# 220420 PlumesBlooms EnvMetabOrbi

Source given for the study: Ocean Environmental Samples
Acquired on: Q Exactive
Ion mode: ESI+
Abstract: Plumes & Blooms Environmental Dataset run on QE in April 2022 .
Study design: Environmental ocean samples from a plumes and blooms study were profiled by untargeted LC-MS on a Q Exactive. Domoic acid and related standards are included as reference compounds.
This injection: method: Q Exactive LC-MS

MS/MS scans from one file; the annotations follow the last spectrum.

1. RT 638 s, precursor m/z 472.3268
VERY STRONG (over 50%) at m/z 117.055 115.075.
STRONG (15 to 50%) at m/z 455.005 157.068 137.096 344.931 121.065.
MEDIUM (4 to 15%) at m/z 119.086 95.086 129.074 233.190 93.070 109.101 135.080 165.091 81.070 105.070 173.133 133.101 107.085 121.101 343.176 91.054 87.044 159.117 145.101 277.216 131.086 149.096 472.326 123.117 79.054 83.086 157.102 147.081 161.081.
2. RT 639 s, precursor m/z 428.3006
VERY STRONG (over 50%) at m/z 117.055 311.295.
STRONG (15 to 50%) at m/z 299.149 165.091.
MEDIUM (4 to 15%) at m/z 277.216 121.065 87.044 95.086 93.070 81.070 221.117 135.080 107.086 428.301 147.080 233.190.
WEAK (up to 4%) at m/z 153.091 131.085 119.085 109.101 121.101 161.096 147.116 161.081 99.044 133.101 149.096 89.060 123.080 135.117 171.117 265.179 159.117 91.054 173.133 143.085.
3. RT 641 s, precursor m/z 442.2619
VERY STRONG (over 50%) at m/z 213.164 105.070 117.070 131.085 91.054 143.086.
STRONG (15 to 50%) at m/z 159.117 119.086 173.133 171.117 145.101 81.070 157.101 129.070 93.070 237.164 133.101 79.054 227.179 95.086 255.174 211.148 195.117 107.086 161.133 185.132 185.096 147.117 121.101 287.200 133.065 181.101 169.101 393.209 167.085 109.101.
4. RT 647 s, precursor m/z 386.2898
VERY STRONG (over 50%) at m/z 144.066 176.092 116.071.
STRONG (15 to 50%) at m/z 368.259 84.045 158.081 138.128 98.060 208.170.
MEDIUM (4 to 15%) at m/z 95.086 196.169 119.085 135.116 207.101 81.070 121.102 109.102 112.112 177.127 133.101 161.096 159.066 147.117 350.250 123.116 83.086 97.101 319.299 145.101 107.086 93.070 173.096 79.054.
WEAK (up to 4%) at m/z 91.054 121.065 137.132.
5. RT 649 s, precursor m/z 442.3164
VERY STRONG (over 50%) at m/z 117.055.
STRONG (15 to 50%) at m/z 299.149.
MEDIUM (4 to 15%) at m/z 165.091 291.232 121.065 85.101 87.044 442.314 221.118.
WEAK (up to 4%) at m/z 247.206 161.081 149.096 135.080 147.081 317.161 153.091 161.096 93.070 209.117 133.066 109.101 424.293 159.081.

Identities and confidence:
1 (472.3268): C25H46NO7+; most likely C25H42O7 as [M+NH4]+. No structure assigned.
Assigned peaks: m/z 79.054 C6H7+ | m/z 81.070 C6H9+ | m/z 83.086 C6H11+ | m/z 87.044 C4H7O2+ | m/z 91.054 C7H7+ | m/z 93.070 C7H9+ | m/z 95.086 C7H11+ | m/z 105.070 C8H9+ | m/z 107.085 C8H11+ | m/z 109.101 C8H13+ | m/z 115.075 C6H11O2+ | m/z 117.055 C5H9O3+ | m/z 119.086 C9H11+ | m/z 121.065 C8H9O+ | m/z 121.101 C9H13+ | m/z 123.117 C9H15+ | m/z 131.086 C10H11+ | m/z 133.101 C10H13+ | m/z 135.080 C9H11O+ | m/z 137.096 C9H13O+ | m/z 145.101 C11H13+ | m/z 147.081 C10H11O+ | m/z 149.096 C10H13O+ | m/z 157.102 C12H13+ | m/z 159.117 C12H15+ | m/z 161.081 C7H13O4+ | m/z 165.091 C10H13O2+ | m/z 173.133 C13H17+ | m/z 233.190 C16H25O+ | m/z 277.216 C18H29O2+ | m/z 343.176 C17H27O7+ | m/z 472.326 precursor
2 (428.3006): The ion is C23H42NO6+. Estimated probability 1.00.
Assigned peaks: m/z 81.070 C6H9+ | m/z 87.044 C4H7O2+ | m/z 93.070 C7H9+ | m/z 95.086 C7H11+ | m/z 107.086 C8H11+ | m/z 117.055 C5H9O3+ | m/z 121.065 C8H9O+ | m/z 135.080 C9H11O+ | m/z 147.080 C10H11O+ | m/z 165.091 C10H13O2+ | m/z 221.117 C13H17O3+ | m/z 233.190 C16H25O+ | m/z 277.216 C18H29O2+ | m/z 299.149 C15H23O6+ | m/z 311.295 C20H39O2+ | m/z 428.301 precursor
3 (442.2619): Best ion formula, uncertain: C23H40NO5S+.
Assigned peaks: m/z 79.054 C6H7+ | m/z 81.070 C6H9+ | m/z 91.054 C7H7+ | m/z 93.070 C7H9+ | m/z 95.086 C7H11+ | m/z 105.070 C8H9+ | m/z 107.086 C8H11+ | m/z 109.101 C8H13+ | m/z 117.070 C9H9+ | m/z 119.086 C9H11+ | m/z 121.101 C9H13+ | m/z 129.070 C10H9+ | m/z 131.085 C10H11+ | m/z 133.065 C9H9O+ | m/z 133.101 C10H13+ | m/z 143.086 C11H11+ | m/z 145.101 C11H13+ | m/z 147.117 C11H15+ | m/z 157.101 C12H13+ | m/z 159.117 C12H15+ | m/z 161.133 C12H17+ | m/z 167.085 C13H11+ | m/z 169.101 C13H13+ | m/z 171.117 C13H15+ | m/z 173.133 C13H17+ | m/z 181.101 C14H13+ | m/z 185.096 C13H13O+ | m/z 185.132 C14H17+ | m/z 195.117 C15H15+ | m/z 211.148 C16H19+ | m/z 213.164 C16H21+ | m/z 227.179 C17H23+ | m/z 237.164 C18H21+ | m/z 287.200 C19H27O2+ | m/z 393.209 C22H33O4S+
4 (386.2898): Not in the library, but it fragments like aminoadipic-acid-C14:0 (CCCCCCCCCCCCCC(=O)NC(CCCC(=O)O)C(=O)O) offset by +14.0157 = +CH2. That gives C21H39NO5 ([M+H]+). The scaffold is a hypothesis.
Assigned peaks: m/z 81.070 C6H9+ | m/z 83.086 C6H11+ | m/z 84.045 C4H6NO+ | m/z 95.086 C7H11+ | m/z 97.101 C7H13+ | m/z 98.060 C5H8NO+ | m/z 109.102 C8H13+ | m/z 116.071 C5H10NO2+ | m/z 123.116 C9H15+ | m/z 137.132 C10H17+ | m/z 144.066 C6H10NO3+ | m/z 158.081 C7H12NO3+ | m/z 159.066 C7H11O4+ | m/z 176.092 C7H14NO4+
5 (442.3164): C24H44NO6+; most likely C24H40O6 as [M+NH4]+. No structure assigned.
Assigned peaks: m/z 85.101 C6H13+ | m/z 87.044 C4H7O2+ | m/z 117.055 C5H9O3+ | m/z 121.065 C8H9O+ | m/z 165.091 C10H13O2+ | m/z 221.118 C13H17O3+ | m/z 291.232 C19H31O2+ | m/z 299.149 C15H23O6+ | m/z 442.314 precursor
Structure candidates for C24H40O6 [M+NH4]+, most likely first: CCCCCCCCCc1ccc(OCCOCCOCCOCC(=O)OC)cc1 (0.43) | CCCCCCC(C)(C)c1ccc(OCCOCCOCCOCC(=O)OC)cc1 (in silico) (0.04) | something else (0.53)
